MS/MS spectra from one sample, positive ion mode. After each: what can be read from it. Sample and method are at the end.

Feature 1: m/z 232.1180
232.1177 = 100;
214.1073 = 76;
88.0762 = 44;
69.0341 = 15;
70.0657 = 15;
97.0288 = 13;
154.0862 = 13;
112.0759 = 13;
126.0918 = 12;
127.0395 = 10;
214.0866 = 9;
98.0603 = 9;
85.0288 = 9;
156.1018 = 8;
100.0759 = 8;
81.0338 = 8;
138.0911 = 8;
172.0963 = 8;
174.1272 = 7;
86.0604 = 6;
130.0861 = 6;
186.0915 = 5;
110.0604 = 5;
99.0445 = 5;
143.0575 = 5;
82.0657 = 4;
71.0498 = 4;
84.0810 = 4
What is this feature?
The ion is C10H18NO5+. Observed at 16 s.

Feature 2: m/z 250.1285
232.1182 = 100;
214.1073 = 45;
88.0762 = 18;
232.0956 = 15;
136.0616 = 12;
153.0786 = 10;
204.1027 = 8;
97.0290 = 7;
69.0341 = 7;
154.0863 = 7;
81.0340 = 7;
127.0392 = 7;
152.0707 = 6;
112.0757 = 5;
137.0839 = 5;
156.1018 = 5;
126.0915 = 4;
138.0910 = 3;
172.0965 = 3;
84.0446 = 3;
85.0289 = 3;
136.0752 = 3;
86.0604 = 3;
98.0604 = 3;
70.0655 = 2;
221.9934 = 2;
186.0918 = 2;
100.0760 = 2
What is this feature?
Fragment formulas: 232.1182 C10H18NO5+, 214.1073 C10H16NO4+, 97.0290 C5H5O2+, 88.0762 C4H10NO+. Level 3: related to the [M+H]+ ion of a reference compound, CC(CO)NC(C=O)C(O)C(O)C(O)CO, with +C (+12.0000 Da). That gives C10H19NO6 ([M+H]+). The scaffold is a hypothesis. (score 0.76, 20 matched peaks). Observed at 16 s.

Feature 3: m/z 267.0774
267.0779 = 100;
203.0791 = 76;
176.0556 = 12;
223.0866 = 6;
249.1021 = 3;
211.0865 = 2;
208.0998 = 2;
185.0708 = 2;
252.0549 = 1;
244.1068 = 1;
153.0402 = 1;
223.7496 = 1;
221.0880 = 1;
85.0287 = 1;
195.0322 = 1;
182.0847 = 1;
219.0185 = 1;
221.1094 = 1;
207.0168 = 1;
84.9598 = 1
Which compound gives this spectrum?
Ion C10H16N2NaO3S+, likely [M+Na]+ of C10H16N2O3S; structure open. Another ion of the same compound would help confirm this. Observed at 17 s.

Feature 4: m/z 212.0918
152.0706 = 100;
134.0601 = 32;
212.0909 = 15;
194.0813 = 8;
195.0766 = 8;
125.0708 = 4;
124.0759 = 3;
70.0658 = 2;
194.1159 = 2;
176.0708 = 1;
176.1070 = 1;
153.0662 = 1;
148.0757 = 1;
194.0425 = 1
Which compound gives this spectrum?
Peaks explained: 194.0813 C10H12NO3+, 152.0706 C8H10NO2+, 134.0601 C8H8NO+. Ion C10H14NO4+, likely [M+H]+ of C10H13NO4; structure open. Observed at 18 s.
Candidates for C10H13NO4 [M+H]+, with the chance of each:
CC(=O)OCc1c(CO)cnc(C)c1O: 0.08
CC(=O)OCc1cnc(C)c(O)c1CO (in silico): 0.03
none of these: 0.89

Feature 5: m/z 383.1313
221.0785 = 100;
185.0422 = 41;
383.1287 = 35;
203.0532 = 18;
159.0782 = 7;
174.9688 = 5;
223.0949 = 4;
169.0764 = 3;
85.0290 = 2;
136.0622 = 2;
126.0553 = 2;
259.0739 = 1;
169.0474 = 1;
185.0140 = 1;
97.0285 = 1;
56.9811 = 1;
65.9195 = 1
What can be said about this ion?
Fragments: 221.0785 C10H14NaO4+, 203.0532 C6H12NaO6+, 185.0422 C6H10NaO5+, 159.0782 C9H12NaO+. Ion C16H24NaO9+, likely [M+Na]+ of C16H24O9; structure open. Observed at 18 s.
Candidates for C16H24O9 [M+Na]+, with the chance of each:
Deoxyloganic acid (Not validated), CC1CCC2C(C(=O)O)=COC(OC3OC(CO)C(O)C(O)C3O)C12: 0.10
none of these: 0.90

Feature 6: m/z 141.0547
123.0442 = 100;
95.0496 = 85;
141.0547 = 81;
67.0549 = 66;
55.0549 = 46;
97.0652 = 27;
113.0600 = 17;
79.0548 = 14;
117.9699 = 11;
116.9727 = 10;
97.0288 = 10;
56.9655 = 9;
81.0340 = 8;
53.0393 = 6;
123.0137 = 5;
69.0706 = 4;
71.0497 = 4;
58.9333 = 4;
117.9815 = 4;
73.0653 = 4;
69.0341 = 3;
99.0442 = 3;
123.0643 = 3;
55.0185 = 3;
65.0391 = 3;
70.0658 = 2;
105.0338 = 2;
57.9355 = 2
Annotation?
Peaks explained: 123.0442 C7H7O2+, 95.0496 C6H7O+. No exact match. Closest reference: 4-Hydroxybenzoic acid, O=C(O)c1ccc(O)cc1 ([M+H]+ 139.0390), shifted by +2.0157 (+H2). So [M+H]+ of C7H8O3. Likely change: two more hydrogens (a reduced form). The formula is firmer than the structure. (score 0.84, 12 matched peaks). Observed at 18 s.

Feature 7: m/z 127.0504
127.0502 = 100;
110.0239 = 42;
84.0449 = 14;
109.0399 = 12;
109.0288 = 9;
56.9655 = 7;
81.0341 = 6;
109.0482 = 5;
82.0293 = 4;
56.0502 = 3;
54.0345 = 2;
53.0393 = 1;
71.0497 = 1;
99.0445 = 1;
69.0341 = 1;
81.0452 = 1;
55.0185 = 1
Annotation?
Assigned ions: 110.0239 C5H4NO2+, 109.0399 C5H5N2O+, 84.0449 C4H6NO+, 82.0293 C4H4NO+, 56.0502 C3H6N+, 54.0345 C3H4N+. Tentative: Thymine (C5H6N2O2, [M+H]+), Cc1cnc(O)nc1O, or a close isomer. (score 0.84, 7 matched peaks). Observed at 18 s.

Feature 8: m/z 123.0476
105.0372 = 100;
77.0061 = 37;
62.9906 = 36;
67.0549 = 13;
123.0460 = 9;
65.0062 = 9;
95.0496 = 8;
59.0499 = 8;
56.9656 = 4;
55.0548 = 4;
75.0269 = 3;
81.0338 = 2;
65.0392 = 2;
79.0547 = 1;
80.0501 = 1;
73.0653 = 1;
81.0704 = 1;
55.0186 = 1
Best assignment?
Assigned ions: 105.0372 C4H9OS+, 77.0061 C2H5OS+, 62.9906 CH3OS+. Ion C4H11O2S+, likely [M+H]+ of C4H10O2S; structure open. Observed at 19 s.
Candidates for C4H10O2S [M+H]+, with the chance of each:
3-methylsulfinylpropan-1-ol, C[S+]([O-])CCCO (in silico): 0.09
Thiodiglycol, OCCSCCO: 0.03
none of these: 0.88

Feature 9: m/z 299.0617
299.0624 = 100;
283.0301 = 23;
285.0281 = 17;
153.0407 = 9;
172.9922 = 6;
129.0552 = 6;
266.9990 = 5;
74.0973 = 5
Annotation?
Unknown. Observed at 21 s.

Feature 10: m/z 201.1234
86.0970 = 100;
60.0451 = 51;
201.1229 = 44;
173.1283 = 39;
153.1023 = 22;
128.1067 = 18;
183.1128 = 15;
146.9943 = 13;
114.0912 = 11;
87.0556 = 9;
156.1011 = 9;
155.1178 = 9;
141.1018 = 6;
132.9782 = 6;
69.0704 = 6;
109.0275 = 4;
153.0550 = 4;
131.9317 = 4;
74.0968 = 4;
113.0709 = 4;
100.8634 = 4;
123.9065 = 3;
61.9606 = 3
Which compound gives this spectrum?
Fragments: 173.1283 C8H17N2O2+, 86.0970 C5H12N+, 60.0451 C2H6NO+. The ion is C9H17N2O3+. Class: Carboxylic acids and derivatives. Observed at 22 s.

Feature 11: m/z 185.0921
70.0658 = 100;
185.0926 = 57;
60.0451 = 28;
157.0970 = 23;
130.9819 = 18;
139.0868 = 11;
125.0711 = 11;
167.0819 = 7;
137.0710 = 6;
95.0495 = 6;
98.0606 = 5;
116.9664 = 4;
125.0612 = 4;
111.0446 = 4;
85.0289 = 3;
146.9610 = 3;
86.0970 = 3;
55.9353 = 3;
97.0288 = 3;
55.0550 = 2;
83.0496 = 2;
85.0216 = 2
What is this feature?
The ion is C8H13N2O3+. Class: Carboxylic acids and derivatives. Observed at 23 s.
Candidates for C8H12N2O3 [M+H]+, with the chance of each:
O=C1NC(CO)C(=O)N2CCCC12: 0.47
none of these: 0.53

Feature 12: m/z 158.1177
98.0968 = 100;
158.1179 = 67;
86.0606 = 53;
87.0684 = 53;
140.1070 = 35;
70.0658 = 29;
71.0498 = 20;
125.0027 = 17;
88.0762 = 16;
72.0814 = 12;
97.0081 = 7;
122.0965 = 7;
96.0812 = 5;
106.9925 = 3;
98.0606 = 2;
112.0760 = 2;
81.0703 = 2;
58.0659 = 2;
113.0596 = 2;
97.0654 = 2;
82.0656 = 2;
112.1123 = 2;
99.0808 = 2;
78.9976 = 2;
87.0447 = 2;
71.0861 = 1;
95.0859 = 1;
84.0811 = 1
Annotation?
Fragments: 140.1070 C8H14NO+, 98.0968 C6H12N+, 86.0606 C4H8NO+, 70.0658 C4H8N+. Ion C8H16NO2+, likely [M+H]+ of C8H15NO2; structure open. Observed at 24 s.

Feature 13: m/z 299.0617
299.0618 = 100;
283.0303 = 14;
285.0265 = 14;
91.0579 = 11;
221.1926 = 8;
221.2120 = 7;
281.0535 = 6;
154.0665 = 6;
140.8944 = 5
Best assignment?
No annotation. Observed at 26 s.

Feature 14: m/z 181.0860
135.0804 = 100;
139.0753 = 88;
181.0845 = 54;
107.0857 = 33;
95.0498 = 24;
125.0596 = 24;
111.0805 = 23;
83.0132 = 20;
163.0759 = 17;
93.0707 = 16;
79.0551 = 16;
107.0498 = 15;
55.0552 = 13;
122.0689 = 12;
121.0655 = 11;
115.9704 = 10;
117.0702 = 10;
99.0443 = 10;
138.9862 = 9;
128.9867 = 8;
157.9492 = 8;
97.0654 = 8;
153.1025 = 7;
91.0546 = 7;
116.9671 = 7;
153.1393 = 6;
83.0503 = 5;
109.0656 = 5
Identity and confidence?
No annotation. Observed at 44 s.

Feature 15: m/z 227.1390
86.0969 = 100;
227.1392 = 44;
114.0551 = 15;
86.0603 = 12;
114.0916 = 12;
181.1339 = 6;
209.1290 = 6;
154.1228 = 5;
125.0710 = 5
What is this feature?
Ion C11H19N2O3+, likely [M+H]+ of C11H18N2O3; structure open. Observed at 47 s.
Candidates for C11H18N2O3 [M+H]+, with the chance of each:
cyclo(L-Leu-L-4-Hyp), CC(C)CC1NC(=O)C2CC(O)CN2C1=O: 0.15
CC(C)CC1NC(=O)C2C(O)CCN2C1=O: 0.11
CCC(C)C1NC(=O)C2CC(O)CN2C1=O: 0.06
CCC(C)C1NC(=O)C2C(O)CCN2C1=O: 0.04
CC(C)CC1N=C(O)C2CCC(O)N2C1=O: 0.03
none of these: 0.61

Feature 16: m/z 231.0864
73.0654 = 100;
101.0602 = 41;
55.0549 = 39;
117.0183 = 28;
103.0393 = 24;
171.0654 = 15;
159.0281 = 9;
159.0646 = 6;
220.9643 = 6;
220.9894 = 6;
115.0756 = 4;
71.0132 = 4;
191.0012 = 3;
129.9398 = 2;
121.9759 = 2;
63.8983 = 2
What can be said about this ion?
Fragments: 101.0602 C5H9O2+, 73.0654 C4H9O+, 55.0549 C4H7+. Tentative composition C10H15O6+. Observed at 48 s.

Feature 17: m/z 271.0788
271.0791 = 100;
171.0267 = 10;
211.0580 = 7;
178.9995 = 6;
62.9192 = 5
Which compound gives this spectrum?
The ion is C10H16NaO7+. Another ion of the same compound would help confirm this. Observed at 48 s.

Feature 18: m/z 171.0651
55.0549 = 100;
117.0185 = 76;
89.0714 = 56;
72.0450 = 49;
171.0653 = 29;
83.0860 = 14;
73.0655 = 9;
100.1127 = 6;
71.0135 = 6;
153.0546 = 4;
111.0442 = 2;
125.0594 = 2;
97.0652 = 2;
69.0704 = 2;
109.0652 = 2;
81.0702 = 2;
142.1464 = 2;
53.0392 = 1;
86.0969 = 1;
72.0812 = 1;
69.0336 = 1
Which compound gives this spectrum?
Fragment formulas: 117.0185 C4H5O4+, 83.0860 C6H11+, 73.0655 C4H9O+, 71.0135 C3H3O2+, 55.0549 C4H7+. The ion is C8H11O4+. Observed at 48 s.

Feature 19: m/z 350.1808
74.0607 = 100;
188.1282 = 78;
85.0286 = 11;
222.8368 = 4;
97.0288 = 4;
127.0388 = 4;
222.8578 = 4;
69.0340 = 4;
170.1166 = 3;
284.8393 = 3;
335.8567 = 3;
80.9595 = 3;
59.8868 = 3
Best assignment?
Main product ions: 188.1282 C9H18NO3+, 97.0288 C5H5O2+, 85.0286 C4H5O2+, 74.0607 C3H8NO+. The ion is C15H28NO8+. Observed at 49 s.

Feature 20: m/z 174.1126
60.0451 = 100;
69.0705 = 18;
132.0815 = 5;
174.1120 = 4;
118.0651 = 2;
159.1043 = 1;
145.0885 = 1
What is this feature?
Fragments: 69.0705 C5H9+, 60.0451 C2H6NO+. Ion C8H16NO3+, likely [M+H]+ of C8H15NO3; structure open. Class: Carboxylic acids and derivatives. Observed at 53 s.

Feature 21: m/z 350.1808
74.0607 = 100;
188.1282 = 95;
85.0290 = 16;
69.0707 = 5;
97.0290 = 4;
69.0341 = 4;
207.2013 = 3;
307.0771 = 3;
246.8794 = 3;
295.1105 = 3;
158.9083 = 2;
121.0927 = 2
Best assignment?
Assigned ions: 188.1282 C9H18NO3+, 85.0290 C4H5O2+, 74.0607 C3H8NO+. The ion is C15H28NO8+. Observed at 70 s.

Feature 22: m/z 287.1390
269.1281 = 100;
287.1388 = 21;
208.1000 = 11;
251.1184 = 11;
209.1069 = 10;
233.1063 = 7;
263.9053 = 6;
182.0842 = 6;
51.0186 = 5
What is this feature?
Main product ions: 269.1281 C16H17N2O2+, 251.1184 C16H15N2O+, 209.1069 C14H13N2+. Ion C16H19N2O3+, likely [M+H]+ of C16H18N2O3; structure open. Observed at 83 s.
Candidates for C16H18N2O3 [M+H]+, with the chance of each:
OCC(O)C(O)CCc1nccc2c1[nH]c1ccccc12 (in silico): 0.11
none of these: 0.89

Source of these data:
Listed for the study as a whole: Botrytis cinerea, Bacillus subtilis
Mass spectrometer: Q Exactive HF
Preparation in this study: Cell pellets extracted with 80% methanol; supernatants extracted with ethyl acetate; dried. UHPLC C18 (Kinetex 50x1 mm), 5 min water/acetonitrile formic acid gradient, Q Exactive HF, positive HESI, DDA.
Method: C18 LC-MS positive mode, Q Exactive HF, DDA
Data set: Botrytis-Bacillus - Interaction
